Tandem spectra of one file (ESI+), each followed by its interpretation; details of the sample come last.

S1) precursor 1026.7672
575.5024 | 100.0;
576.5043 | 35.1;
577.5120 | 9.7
No annotation. RT 6.1 min. Collision energy 20.

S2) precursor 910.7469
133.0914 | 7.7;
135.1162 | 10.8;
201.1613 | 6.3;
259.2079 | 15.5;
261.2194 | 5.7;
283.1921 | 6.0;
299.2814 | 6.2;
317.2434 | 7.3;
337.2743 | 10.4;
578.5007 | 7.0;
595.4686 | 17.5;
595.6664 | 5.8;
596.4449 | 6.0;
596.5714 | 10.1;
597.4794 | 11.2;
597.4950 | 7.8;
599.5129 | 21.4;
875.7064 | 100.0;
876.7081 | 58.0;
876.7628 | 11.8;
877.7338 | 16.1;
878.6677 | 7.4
The ion is C57H100NO7+. Likely class: Glycerolipids. Estimated probability 0.93. RT 6.4 min. Collision energy 20.
Assigned peaks: 876.7081 = C56H94NO6+ (loss of CH6O) | 875.7064 = C57H95O6+ (loss of H2O + NH3) | 597.4794 = C38H63NO4+• | 595.4686 = C39H63O4+ | 578.5007 = C32H68NO7+ | 337.2743 = C21H37O3+ | 283.1921 = C16H27O4+ | 135.1162 = C10H15+

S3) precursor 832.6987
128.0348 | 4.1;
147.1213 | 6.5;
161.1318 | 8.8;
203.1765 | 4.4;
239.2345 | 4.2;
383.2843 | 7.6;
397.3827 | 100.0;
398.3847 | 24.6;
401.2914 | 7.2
Putatively Sitoindoside I (C51H90O7, [M+NH4]+): CCCCCCCCCCCCCCCC(=O)OCC1OC(OC2CCC3(C)C(=CCC4C3CCC3(C)C(C(C)CCC(CC)C(C)C)CCC43)C2)C(O)C(O)C1O The spectrum does not place double bonds or branches. RT 6.4 min. Collision energy 20.
Assigned peaks: 401.2914 = C22H41O6+ | 397.3827 = C29H49+ | 161.1318 = C12H17+

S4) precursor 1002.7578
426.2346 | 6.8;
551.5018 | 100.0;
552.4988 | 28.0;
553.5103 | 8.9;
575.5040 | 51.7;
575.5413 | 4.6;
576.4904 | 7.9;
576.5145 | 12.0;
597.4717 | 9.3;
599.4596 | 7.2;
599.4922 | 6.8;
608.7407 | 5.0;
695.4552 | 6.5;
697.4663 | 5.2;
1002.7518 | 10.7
No annotation. RT 6.2 min. Collision energy 20.

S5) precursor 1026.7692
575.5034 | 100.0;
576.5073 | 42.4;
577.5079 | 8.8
Unknown. RT 6.1 min. Collision energy 20.

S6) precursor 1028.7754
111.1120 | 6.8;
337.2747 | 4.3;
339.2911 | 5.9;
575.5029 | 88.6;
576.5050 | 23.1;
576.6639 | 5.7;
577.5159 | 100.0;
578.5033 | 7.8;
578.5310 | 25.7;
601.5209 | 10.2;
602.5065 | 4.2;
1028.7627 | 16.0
Unassigned. RT 6.3 min. Collision energy 20.

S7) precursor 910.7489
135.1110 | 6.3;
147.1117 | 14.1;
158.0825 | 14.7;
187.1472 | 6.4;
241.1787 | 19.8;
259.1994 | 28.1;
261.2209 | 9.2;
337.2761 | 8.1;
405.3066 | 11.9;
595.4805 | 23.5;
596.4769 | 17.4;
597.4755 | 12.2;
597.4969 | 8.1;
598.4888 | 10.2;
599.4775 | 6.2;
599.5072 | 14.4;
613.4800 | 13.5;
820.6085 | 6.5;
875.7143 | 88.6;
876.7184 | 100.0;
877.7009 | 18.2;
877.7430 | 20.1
The ion is C57H100NO7+. Estimated probability 0.96. RT 6.4 min. Collision energy 20.
Assigned peaks: 876.7184 = C57H96O6+• | 875.7143 = C57H95O6+ (loss of H2O + NH3) | 613.4800 = C39H65O5+ | 599.5072 = C39H67O4+ | 596.4769 = C39H64O4+• | 595.4805 = C35H65NO6+• | 261.2209 = C18H29O+ | 241.1787 = C14H25O3+ | 187.1472 = C14H19+

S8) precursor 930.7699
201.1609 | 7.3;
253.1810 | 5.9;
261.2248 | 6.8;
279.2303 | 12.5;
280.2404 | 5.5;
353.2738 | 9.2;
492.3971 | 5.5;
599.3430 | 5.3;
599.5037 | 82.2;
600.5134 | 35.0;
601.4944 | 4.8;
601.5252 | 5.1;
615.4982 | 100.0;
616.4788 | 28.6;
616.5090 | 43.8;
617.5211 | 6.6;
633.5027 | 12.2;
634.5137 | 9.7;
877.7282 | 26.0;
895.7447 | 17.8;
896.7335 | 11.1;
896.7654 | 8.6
The ion is C57H104NO8+. Estimated probability 0.95. RT 6.1 min. Collision energy 20.
Assigned peaks: 896.7335 = C56H98NO7+ (loss of CH6O) | 895.7447 = C57H99O7+ (loss of H2O + NH3) | 877.7282 = C57H97O6+ (loss of 2 H2O + NH3) | 616.5090 = C39H68O5+• | 616.4788 = C34H66NO8+ | 615.4982 = C39H67O5+ | 600.5134 = C39H68O4+• | 599.5037 = C39H67O4+ | 279.2303 = C18H31O2+ | 253.1810 = C15H25O3+

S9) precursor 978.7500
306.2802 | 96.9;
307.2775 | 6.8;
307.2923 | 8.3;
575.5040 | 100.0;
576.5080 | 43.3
Likely formula C57H104NO9P ([M+H]+, ion C57H105NO9P+). Estimated probability 0.98. RT 6.0 min. Collision energy 20.
Assigned peaks: 575.5040 = C37H67O4+ | 306.2802 = C20H36NO+
Possible structures for C57H104NO9P [M+H]+ (probability): CCCCCC=CCC=CCCCCCCCC(=O)NCCOP(=O)(O)OCC(COC(=O)CCCCCCCCCCCCCCC)OC(=O)CCCCCCCC=CCC=CCCCCC (0.45) | CCCCCC=CCC=CCCCCCCCC(=O)NCCOP(=O)(O)OCC(COC(=O)CCCCCCCC=CCC=CCCCCC)OC(=O)CCCCCCCCCCCCCCC (0.25) | not listed (0.30)

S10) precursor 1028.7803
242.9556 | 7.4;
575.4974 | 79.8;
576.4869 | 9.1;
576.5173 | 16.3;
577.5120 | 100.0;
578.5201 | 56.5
No confident match or formula. RT 6.4 min. Collision energy 20.

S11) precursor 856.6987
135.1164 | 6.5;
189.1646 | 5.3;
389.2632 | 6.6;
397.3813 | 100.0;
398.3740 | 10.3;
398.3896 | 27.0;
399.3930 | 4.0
Level 3: C53H90O7 | [M+NH4]+ | *OCC1OC(OC2CCC3(C)C(=CCC4C3CCC3(C)C(C(C)CCC(CC)C(C)C)CCC43)C2)C(O)C(O)C1O with * = one 18:2 acyl chain or isomer. RT 6.2 min. Collision energy 20.
Assigned peaks: 398.3896 = C29H50+• | 397.3813 = C29H49+ | 189.1646 = C14H21+ | 135.1164 = C10H15+

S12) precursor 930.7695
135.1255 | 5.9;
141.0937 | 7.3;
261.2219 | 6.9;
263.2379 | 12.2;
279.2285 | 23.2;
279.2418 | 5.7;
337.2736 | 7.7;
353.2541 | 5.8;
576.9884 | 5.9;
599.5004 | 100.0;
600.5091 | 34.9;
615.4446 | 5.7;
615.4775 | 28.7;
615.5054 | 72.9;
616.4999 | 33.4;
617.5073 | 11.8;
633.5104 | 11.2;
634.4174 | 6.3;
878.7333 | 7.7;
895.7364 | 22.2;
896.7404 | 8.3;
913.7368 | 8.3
The ion is C57H104NO8+. Estimated probability 0.95. RT 6.1 min. Collision energy 20.
Assigned peaks: 895.7364 = C57H99O7+ (loss of H2O + NH3) | 633.5104 = C39H69O6+ | 600.5091 = C39H68O4+• | 599.5004 = C39H67O4+ | 353.2541 = C17H37O7+ | 337.2736 = C21H37O3+ | 263.2379 = C18H31O+ | 261.2219 = C18H29O+

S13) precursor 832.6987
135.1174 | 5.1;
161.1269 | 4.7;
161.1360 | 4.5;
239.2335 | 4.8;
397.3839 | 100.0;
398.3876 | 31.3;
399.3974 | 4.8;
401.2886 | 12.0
Level 2: Sitoindoside I | C51H90O7 | [M+NH4]+ | CCCCCCCCCCCCCCCC(=O)OCC1OC(OC2CCC3(C)C(=CCC4C3CCC3(C)C(C(C)CCC(CC)C(C)C)CCC43)C2)C(O)C(O)C1O Chain isomers are possible. RT 6.4 min. Collision energy 20.
Assigned peaks: 401.2886 = C22H41O6+ | 399.3974 = C29H51+ | 397.3839 = C29H49+ | 135.1174 = C10H15+

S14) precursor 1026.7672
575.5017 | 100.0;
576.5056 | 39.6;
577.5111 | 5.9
No confident match or formula. RT 6.1 min. Collision energy 20.

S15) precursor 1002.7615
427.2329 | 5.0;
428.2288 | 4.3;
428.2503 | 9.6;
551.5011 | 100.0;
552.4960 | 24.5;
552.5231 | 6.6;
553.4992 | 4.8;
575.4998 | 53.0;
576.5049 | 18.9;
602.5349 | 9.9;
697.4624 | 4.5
Not annotated. RT 6.3 min. Collision energy 20.

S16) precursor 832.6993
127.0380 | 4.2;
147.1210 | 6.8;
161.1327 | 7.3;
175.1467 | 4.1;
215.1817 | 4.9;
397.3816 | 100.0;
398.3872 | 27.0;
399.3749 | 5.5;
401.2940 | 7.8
Neutral formula C51H90O7 ([M+NH4]+); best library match Sitoindoside I, SMILES CCCCCCCCCCCCCCCC(=O)OCC1OC(OC2CCC3(C)C(=CCC4C3CCC3(C)C(C(C)CCC(CC)C(C)C)CCC43)C2)C(O)C(O)C1O. Chain isomers are possible. RT 6.4 min. Collision energy 20.
Assigned peaks: 397.3816 = C29H49+ | 161.1327 = C12H17+ | 127.0380 = C6H7O3+

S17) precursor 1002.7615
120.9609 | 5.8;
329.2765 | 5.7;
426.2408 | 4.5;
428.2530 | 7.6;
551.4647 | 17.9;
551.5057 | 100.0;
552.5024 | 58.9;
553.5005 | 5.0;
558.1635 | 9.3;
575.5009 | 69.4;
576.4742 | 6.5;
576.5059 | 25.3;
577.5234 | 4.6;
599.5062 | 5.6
Unknown. RT 6.2 min. Collision energy 20.

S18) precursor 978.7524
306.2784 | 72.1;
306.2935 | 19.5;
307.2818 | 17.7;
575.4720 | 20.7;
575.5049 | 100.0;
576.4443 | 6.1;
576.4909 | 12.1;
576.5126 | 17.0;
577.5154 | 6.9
Likely formula C57H104NO9P ([M+H]+, ion C57H105NO9P+). Estimated probability 0.94. RT 6.0 min. Collision energy 20.
Assigned peaks: 575.5049 = C37H67O4+ | 306.2784 = C20H36NO+
Possible structures for C57H104NO9P [M+H]+ (probability): CCCCCC=CCC=CCCCCCCCC(=O)NCCOP(=O)(O)OCC(COC(=O)CCCCCCCCCCCCCCC)OC(=O)CCCCCCCC=CCC=CCCCCC (0.45) | CCCCCC=CCC=CCCCCCCCC(=O)NCCOP(=O)(O)OCC(COC(=O)CCCCCCCC=CCC=CCCCCC)OC(=O)CCCCCCCCCCCCCCC (0.25) | not listed (0.30)

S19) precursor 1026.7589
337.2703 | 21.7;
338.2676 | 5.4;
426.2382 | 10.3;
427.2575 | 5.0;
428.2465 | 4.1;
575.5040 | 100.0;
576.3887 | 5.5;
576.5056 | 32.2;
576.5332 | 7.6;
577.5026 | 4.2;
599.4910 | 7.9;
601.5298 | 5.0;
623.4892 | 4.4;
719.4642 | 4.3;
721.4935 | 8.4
No confident match or formula. RT 6.0 min. Collision energy 20.

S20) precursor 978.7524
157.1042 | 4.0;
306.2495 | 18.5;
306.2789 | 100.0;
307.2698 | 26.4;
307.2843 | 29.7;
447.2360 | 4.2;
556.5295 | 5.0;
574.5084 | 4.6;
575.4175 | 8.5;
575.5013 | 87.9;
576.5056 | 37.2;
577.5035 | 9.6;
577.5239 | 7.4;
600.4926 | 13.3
Likely formula C57H104NO9P ([M+H]+, ion C57H105NO9P+). Likely class: Glycerophospholipids. Estimated probability 0.94. RT 6.0 min. Collision energy 20.
Assigned peaks: 575.5013 = C37H67O4+ | 556.5295 = C34H70NO4+ | 306.2789 = C20H36NO+
Possible structures for C57H104NO9P [M+H]+ (probability): CCCCCC=CCC=CCCCCCCCC(=O)NCCOP(=O)(O)OCC(COC(=O)CCCCCCCCCCCCCCC)OC(=O)CCCCCCCC=CCC=CCCCCC (0.45) | CCCCCC=CCC=CCCCCCCCC(=O)NCCOP(=O)(O)OCC(COC(=O)CCCCCCCC=CCC=CCCCCC)OC(=O)CCCCCCCCCCCCCCC (0.25) | not listed (0.30)

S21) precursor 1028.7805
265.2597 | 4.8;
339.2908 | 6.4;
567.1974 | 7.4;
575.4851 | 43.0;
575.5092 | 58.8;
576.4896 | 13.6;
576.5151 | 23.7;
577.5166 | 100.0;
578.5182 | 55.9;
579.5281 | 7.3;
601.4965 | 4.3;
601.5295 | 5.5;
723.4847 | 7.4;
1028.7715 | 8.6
No annotation. RT 6.3 min. Collision energy 20.

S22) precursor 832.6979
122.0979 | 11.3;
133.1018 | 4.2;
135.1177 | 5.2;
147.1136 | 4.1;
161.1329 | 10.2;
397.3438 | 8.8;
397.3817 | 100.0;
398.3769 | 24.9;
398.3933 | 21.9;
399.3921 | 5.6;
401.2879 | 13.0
The ion is C51H94NO7+. Estimated probability 0.98. RT 6.4 min. Collision energy 20.
Assigned peaks: 401.2879 = C22H41O6+ | 398.3933 = C29H50+• | 398.3769 = C28H48N+ | 397.3817 = C29H49+ | 397.3438 = C28H45O+ | 161.1329 = C12H17+ | 135.1177 = C10H15+ | 133.1018 = C10H13+

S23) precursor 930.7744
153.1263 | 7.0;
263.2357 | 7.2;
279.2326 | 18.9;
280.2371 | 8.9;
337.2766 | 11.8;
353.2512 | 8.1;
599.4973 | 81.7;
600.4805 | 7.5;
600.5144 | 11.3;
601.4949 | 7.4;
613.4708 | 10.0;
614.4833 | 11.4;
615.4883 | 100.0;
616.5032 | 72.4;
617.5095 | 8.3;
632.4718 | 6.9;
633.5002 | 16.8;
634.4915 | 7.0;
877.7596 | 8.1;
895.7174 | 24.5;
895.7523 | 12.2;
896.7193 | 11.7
The ion is C57H104NO8+. Estimated probability 0.92. RT 6.1 min. Collision energy 20.
Assigned peaks: 633.5002 = C38H67NO6+• | 616.5032 = C39H68O5+• | 615.4883 = C38H65NO5+• | 600.5144 = C39H68O4+• | 600.4805 = C34H66NO7+ | 353.2512 = C17H37O7+ | 337.2766 = C24H35N+• | 279.2326 = C18H31O2+ | 263.2357 = C18H31O+ | 153.1263 = C10H17O+

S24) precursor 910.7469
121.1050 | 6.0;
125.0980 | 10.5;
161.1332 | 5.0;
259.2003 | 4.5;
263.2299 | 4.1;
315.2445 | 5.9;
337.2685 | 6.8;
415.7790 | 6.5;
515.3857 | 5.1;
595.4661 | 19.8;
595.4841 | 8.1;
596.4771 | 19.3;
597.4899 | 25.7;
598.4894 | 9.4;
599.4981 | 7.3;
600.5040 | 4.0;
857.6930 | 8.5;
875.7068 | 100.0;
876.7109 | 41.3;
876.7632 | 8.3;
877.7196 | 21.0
The ion is C57H100NO7+. Estimated probability 0.99. RT 6.4 min. Collision energy 20.
Assigned peaks: 877.7196 = C56H95NO6+• | 875.7068 = C57H95O6+ (loss of H2O + NH3) | 597.4899 = C39H65O4+ | 596.4771 = C39H64O4+• | 161.1332 = C12H17+

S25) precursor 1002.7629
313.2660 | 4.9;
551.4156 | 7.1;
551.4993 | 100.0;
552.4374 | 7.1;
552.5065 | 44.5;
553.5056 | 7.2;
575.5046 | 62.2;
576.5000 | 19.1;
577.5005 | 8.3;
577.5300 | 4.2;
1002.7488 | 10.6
Unknown. RT 6.3 min. Collision energy 20.

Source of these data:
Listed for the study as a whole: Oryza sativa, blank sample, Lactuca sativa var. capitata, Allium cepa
Mass spectrometer: Waters Xevo G2 Q-Tof
Sample: organism: Triticum aestivum; tissue: Endosperm; cultivar: Norin 61
Title: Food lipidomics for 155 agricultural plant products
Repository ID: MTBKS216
